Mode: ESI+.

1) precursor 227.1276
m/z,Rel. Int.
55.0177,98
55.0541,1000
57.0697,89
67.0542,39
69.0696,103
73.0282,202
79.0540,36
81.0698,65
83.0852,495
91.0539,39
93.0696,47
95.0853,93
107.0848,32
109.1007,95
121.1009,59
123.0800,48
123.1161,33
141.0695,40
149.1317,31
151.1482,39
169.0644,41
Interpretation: Ion C12H19O4+, likely [M+H]+ of C12H18O4; structure open. Confidence 0.94. Retention time: 12.6 min.
Candidates for C12H18O4 [M+H]+, with the chance of each: 47% 1,6-Bis(acryloyloxy)hexane, C=CC(=O)OCCCCCCOC(=O)C=C; 7% (3-methyl-5-prop-2-enoyloxypentyl) prop-2-enoate, C=CC(=O)OCCC(C)CCOC(=O)C=C; 4% 2-prop-2-enoyloxyhexyl prop-2-enoate, C=CC(=O)OCC(CCCC)OC(=O)C=C; 4% 5-prop-2-enoyloxyhexyl prop-2-enoate, C=CC(=O)OCCCCC(C)OC(=O)C=C; 38% other
Peaks: 55.0177 = C3H3O+; 55.0541 = C4H7+; 57.0697 = C4H9+; 69.0696 = C5H9+; 73.0282 = C3H5O2+; 81.0698 = C6H9+; 83.0852 = C6H11+; 93.0696 = C7H9+; 95.0853 = C7H11+; 109.1007 = C8H13+; 121.1009 = C9H13+; 123.0800 = C8H11O+; 141.0695 = C11H9+

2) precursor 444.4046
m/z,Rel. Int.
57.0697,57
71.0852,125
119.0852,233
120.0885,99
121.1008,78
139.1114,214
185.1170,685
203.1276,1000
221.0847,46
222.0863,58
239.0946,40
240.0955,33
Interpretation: Ion C26H54NO4+, likely [M+NH4]+ of C26H50O4; structure open. Likely class: Fatty Acyls. Confidence 0.95. Retention time: 12.7 min.
Candidates for C26H50O4 [M+NH4]+, with the chance of each: 22% bis (2ethylhexyl) sebacate, CCCCC(CC)COC(=O)CCCCCCCCC(=O)OCC(CC)CCCC; 8% Dioctyl sebacate, CCCCCCCCOC(=O)CCCCCCCCC(=O)OCCCCCCCC; 70% other
Peaks: 57.0697 = C4H9+; 71.0852 = C5H11+; 119.0852 = C9H11+; 121.1008 = C9H13+; 139.1114 = C9H15O+; 185.1170 = C10H17O3+; 203.1276 = C10H19O4+

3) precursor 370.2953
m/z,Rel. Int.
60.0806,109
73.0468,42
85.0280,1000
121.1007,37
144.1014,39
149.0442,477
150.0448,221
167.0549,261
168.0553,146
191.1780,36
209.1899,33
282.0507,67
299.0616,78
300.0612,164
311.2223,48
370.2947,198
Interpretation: Level 3: CAR 14:1 | C21H39NO4 | [M+H]+. Retention time: 12.7 min.
Peaks: 60.0806 = C3H10N+; 85.0280 = C4H5O2+; 370.2947 = C21H40NO4+ precursor

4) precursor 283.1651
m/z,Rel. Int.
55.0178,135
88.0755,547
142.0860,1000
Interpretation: Tentative composition C14H23N2O4+. Confidence 0.74. Retention time: 12.7 min.
Peaks: 55.0178 = C3H3O+; 88.0755 = C4H10NO+; 142.0860 = C7H12NO2+

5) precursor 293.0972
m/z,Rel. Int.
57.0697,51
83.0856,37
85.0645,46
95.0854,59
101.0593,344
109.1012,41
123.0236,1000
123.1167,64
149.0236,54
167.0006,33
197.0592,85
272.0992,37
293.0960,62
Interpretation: Ion C19H14FO2+, likely [M+H]+ of C19H13FO2; structure open. Likely class: Benzene and substituted derivatives. Confidence 0.97. Retention time: 12.7 min.
Candidates for C19H13FO2 [M+H]+, with the chance of each: 13% (2-fluorophenyl)-(4-phenoxyphenyl)methanone, O=C(c1ccc(Oc2ccccc2)cc1)c1ccccc1F; 5% (4-fluorophenyl)-(4-phenoxyphenyl)methanone, O=C(c1ccc(F)cc1)c1ccc(Oc2ccccc2)cc1; 82% other
Peaks: 123.0236 = C7H4FO+; 197.0592 = C13H9O2+; 293.0960 = C19H14FO2+ precursor

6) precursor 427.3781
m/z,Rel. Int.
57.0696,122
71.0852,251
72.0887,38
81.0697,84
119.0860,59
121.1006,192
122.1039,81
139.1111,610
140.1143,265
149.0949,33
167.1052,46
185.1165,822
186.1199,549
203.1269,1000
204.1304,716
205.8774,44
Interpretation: Ion C26H51O4+, likely [M+H]+ of C26H50O4; structure open. Likely class: Fatty Acyls. Confidence 0.99. Retention time: 12.7 min.
Candidates for C26H50O4 [M+H]+, with the chance of each: 10% bis (2ethylhexyl) sebacate, CCCCC(CC)COC(=O)CCCCCCCCC(=O)OCC(CC)CCCC; 10% Dioctyl sebacate, CCCCCCCCOC(=O)CCCCCCCCC(=O)OCCCCCCCC; 3% bis(6-methylheptyl) decanedioate, CC(C)CCCCCOC(=O)CCCCCCCCC(=O)OCCCCCC(C)C; 77% other
Peaks: 57.0696 = C4H9+; 71.0852 = C5H11+; 81.0697 = C6H9+; 119.0860 = C9H11+; 121.1006 = C9H13+; 139.1111 = C9H15O+; 167.1052 = C10H15O2+; 185.1165 = C10H17O3+; 203.1269 = C10H19O4+

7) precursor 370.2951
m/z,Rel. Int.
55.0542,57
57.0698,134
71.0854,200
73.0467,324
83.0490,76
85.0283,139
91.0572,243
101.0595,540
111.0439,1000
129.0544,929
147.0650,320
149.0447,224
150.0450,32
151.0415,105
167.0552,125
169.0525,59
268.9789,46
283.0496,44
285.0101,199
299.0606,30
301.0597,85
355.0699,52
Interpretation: Ion C21H40NO4+, likely [M+NH4]+ of C21H36O4; structure open. Likely class: Fatty Acyls. Confidence 0.96. Retention time: 12.7 min.
Peaks: 55.0542 = C4H7+; 57.0698 = C4H9+; 71.0854 = C5H11+; 83.0490 = C5H7O+; 85.0283 = C4H5O2+; 101.0595 = C5H9O2+; 111.0439 = C6H7O2+; 129.0544 = C6H9O3+; 147.0650 = C6H11O4+

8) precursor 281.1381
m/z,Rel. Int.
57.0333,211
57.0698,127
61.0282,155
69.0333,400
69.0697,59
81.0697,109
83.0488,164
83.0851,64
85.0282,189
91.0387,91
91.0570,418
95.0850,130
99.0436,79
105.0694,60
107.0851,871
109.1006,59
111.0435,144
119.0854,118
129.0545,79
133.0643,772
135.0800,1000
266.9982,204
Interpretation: The ion is C15H21O5+. Confidence 0.99. Retention time: 12.7 min.
Peaks: 57.0333 = C3H5O+; 57.0698 = C4H9+; 61.0282 = C2H5O2+; 69.0333 = C4H5O+; 69.0697 = C5H9+; 81.0697 = C6H9+; 83.0488 = C5H7O+; 83.0851 = C6H11+; 85.0282 = C4H5O2+; 91.0387 = C3H7O3+; 95.0850 = C7H11+; 99.0436 = C5H7O2+; 105.0694 = C8H9+; 107.0851 = C8H11+; 109.1006 = C8H13+; 111.0435 = C6H7O2+; 119.0854 = C9H11+; 129.0545 = C6H9O3+; 133.0643 = C9H9O+; 135.0800 = C9H11O+

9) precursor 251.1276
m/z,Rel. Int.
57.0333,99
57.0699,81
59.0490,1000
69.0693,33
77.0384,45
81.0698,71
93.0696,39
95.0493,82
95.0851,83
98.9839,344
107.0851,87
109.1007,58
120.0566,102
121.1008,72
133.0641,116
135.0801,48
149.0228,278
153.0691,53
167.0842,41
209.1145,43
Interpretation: Ion C14H19O4+, likely [M+H]+ of C14H18O4; structure open. Confidence 0.91. Retention time: 12.8 min.
Candidates for C14H18O4 [M+H]+, with the chance of each: 27% Dipropyl phthalate, CCCOC(=O)c1ccccc1C(=O)OCCC; 6% CC1COC(c2ccc(C3OCC(C)O3)cc2)O1; 3% ethyl 2-(4-acetylphenoxy)-2-methylpropanoate, CCOC(=O)C(C)(C)Oc1ccc(C(C)=O)cc1; 3% CC(C)(O)C(=O)c1ccc(C(=O)C(C)(C)O)cc1; 61% other
Peaks: 57.0333 = C3H5O+; 57.0699 = C4H9+; 59.0490 = C3H7O+; 77.0384 = C6H5+; 81.0698 = C6H9+; 95.0493 = C6H7O+; 95.0851 = C7H11+; 107.0851 = C8H11+; 109.1007 = C8H13+; 120.0566 = C8H8O+•; 121.1008 = C9H13+; 133.0641 = C9H9O+; 135.0801 = C9H11O+; 149.0228 = C8H5O3+; 153.0691 = C12H9+; 167.0842 = C13H11+

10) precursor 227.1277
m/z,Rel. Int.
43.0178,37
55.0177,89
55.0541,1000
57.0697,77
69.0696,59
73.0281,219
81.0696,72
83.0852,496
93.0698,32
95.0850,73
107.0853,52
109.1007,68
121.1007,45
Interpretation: Ion C12H19O4+, likely [M+H]+ of C12H18O4; structure open. Confidence 0.95. Retention time: 12.8 min.
Candidates for C12H18O4 [M+H]+, with the chance of each: 47% 1,6-Bis(acryloyloxy)hexane, C=CC(=O)OCCCCCCOC(=O)C=C; 7% (3-methyl-5-prop-2-enoyloxypentyl) prop-2-enoate, C=CC(=O)OCCC(C)CCOC(=O)C=C; 4% 2-prop-2-enoyloxyhexyl prop-2-enoate, C=CC(=O)OCC(CCCC)OC(=O)C=C; 4% 5-prop-2-enoyloxyhexyl prop-2-enoate, C=CC(=O)OCCCCC(C)OC(=O)C=C; 38% other
Peaks: 55.0177 = C3H3O+; 55.0541 = C4H7+; 57.0697 = C4H9+; 69.0696 = C5H9+; 73.0281 = C3H5O2+; 81.0696 = C6H9+; 83.0852 = C6H11+; 95.0850 = C7H11+; 107.0853 = C8H11+; 109.1007 = C8H13+; 121.1007 = C9H13+

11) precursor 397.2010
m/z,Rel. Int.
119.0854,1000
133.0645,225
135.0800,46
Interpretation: Tentative composition C24H29O5+. Confidence 0.72. Retention time: 12.8 min.
Peaks: 119.0854 = C9H11+; 133.0645 = C9H9O+; 135.0800 = C9H11O+

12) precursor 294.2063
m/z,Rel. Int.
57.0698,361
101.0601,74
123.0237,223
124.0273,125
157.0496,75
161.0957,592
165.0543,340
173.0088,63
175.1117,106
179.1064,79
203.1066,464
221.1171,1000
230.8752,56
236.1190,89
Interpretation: The ion is C17H28NO3+. Confidence 1.00. Retention time: 12.8 min.
Peaks: 57.0698 = C4H9+; 101.0601 = C5H9O2+; 161.0957 = C11H13O+; 165.0543 = C9H9O3+; 175.1117 = C12H15O+; 179.1064 = C11H15O2+; 221.1171 = C13H17O3+

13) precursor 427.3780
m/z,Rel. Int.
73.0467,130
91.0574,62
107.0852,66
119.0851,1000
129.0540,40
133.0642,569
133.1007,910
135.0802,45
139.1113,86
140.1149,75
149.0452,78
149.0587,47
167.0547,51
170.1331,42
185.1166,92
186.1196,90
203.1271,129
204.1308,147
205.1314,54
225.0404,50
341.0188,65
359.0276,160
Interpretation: Ion C26H51O4+, likely [M+H]+ of C26H50O4; structure open. Likely class: Fatty Acyls. Confidence 0.93. Retention time: 12.8 min.
Candidates for C26H50O4 [M+H]+, with the chance of each: 15% Dioctyl sebacate, CCCCCCCCOC(=O)CCCCCCCCC(=O)OCCCCCCCC; 7% bis (2ethylhexyl) sebacate, CCCCC(CC)COC(=O)CCCCCCCCC(=O)OCC(CC)CCCC; 78% other
Peaks: 107.0852 = C8H11+; 119.0851 = C9H11+; 129.0540 = C6H9O3+; 133.0642 = C9H9O+; 133.1007 = C10H13+; 135.0802 = C9H11O+; 139.1113 = C9H15O+; 185.1166 = C10H17O3+; 203.1271 = C10H19O4+

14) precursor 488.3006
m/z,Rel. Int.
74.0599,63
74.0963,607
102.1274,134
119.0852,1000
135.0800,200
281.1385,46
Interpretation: Formula only (level 4): ion C28H42NO6+; adduct uncertain. Retention time: 12.9 min.
Peaks: 74.0599 = C3H8NO+; 74.0963 = C4H12N+; 102.1274 = C6H16N+; 119.0852 = C9H11+; 135.0800 = C9H11O+; 281.1385 = C15H21O5+

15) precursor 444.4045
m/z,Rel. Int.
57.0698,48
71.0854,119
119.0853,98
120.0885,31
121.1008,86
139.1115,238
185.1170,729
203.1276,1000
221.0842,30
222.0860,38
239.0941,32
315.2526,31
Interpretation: Ion C26H54NO4+, likely [M+NH4]+ of C26H50O4; structure open. Likely class: Fatty Acyls. Confidence 0.96. Retention time: 12.9 min.
Candidates for C26H50O4 [M+NH4]+, with the chance of each: 22% bis (2ethylhexyl) sebacate, CCCCC(CC)COC(=O)CCCCCCCCC(=O)OCC(CC)CCCC; 8% Dioctyl sebacate, CCCCCCCCOC(=O)CCCCCCCCC(=O)OCCCCCCCC; 70% other
Peaks: 57.0698 = C4H9+; 71.0854 = C5H11+; 119.0853 = C9H11+; 121.1008 = C9H13+; 139.1115 = C9H15O+; 185.1170 = C10H17O3+; 203.1276 = C10H19O4+

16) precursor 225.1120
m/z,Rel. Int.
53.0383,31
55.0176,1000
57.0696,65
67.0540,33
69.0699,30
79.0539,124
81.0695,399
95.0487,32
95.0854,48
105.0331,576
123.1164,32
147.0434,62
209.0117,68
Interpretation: Ion C12H17O4+, likely [M+H]+ of C12H16O4; structure open. Confidence 0.91. Retention time: 12.9 min.
Candidates for C12H16O4 [M+H]+, with the chance of each: 8% (2-prop-2-enoyloxycyclohexyl) prop-2-enoate, C=CC(=O)OC1CCCCC1OC(=O)C=C; 8% (4-prop-2-enoyloxycyclohexyl) prop-2-enoate, C=CC(=O)OC1CCC(OC(=O)C=C)CC1; 3% (3-prop-2-enoyloxycyclohexyl) prop-2-enoate, C=CC(=O)OC1CCCC(OC(=O)C=C)C1; 81% other
Peaks: 55.0176 = C3H3O+; 57.0696 = C4H9+; 79.0539 = C6H7+; 81.0695 = C6H9+; 95.0854 = C7H11+; 105.0331 = C7H5O+; 147.0434 = C9H7O2+

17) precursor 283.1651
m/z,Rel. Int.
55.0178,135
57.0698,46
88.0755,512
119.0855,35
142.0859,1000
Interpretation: Tentative composition C14H23N2O4+. Confidence 0.74. Retention time: 12.9 min.
Peaks: 55.0178 = C3H3O+; 57.0698 = C4H9+; 88.0755 = C4H10NO+; 142.0859 = C7H12NO2+

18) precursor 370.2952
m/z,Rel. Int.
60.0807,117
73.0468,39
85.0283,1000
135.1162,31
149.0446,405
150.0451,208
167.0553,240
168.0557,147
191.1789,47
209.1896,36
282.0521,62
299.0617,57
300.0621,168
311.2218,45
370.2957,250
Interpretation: Lipid: CAR 14:1 (C21H39NO4, [M+H]+). Double-bond position and branching are not determined. Retention time: 12.9 min.
Peaks: 60.0807 = C3H10N+; 85.0283 = C4H5O2+; 191.1789 = C14H23+; 311.2218 = C18H31O4+; 370.2957 = C21H40NO4+ precursor

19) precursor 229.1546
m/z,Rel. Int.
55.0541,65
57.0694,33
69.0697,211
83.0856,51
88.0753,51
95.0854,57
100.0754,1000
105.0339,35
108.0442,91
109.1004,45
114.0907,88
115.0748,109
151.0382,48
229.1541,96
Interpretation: Tentative composition C11H21N2O3+. Confidence 0.81. Retention time: 12.9 min.
Peaks: 55.0541 = C4H7+; 69.0697 = C5H9+; 83.0856 = C6H11+; 88.0753 = C4H10NO+; 95.0854 = C7H11+; 100.0754 = C5H10NO+; 108.0442 = C6H6NO+; 109.1004 = C8H13+; 114.0907 = C6H12NO+; 115.0748 = C6H11O2+; 229.1541 = C11H21N2O3+ precursor

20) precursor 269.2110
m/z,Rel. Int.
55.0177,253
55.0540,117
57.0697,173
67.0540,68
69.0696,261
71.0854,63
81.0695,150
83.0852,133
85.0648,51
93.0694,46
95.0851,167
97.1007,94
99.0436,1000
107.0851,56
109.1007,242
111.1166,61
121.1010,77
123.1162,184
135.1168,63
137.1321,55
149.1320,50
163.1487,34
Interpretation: The ion is C16H29O3+. Confidence 0.99. Retention time: 13.0 min.
Peaks: 55.0177 = C3H3O+; 55.0540 = C4H7+; 57.0697 = C4H9+; 67.0540 = C5H7+; 69.0696 = C5H9+; 71.0854 = C5H11+; 81.0695 = C6H9+; 83.0852 = C6H11+; 85.0648 = C5H9O+; 93.0694 = C7H9+; 95.0851 = C7H11+; 97.1007 = C7H13+; 99.0436 = C5H7O2+; 107.0851 = C8H11+; 109.1007 = C8H13+; 111.1166 = C8H15+; 121.1010 = C9H13+; 123.1162 = C9H15+; 135.1168 = C10H15+; 137.1321 = C10H17+; 149.1320 = C11H17+

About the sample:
Organism: Homo sapiens
Mass spectrometer: Orbitrap Eclipse
Material: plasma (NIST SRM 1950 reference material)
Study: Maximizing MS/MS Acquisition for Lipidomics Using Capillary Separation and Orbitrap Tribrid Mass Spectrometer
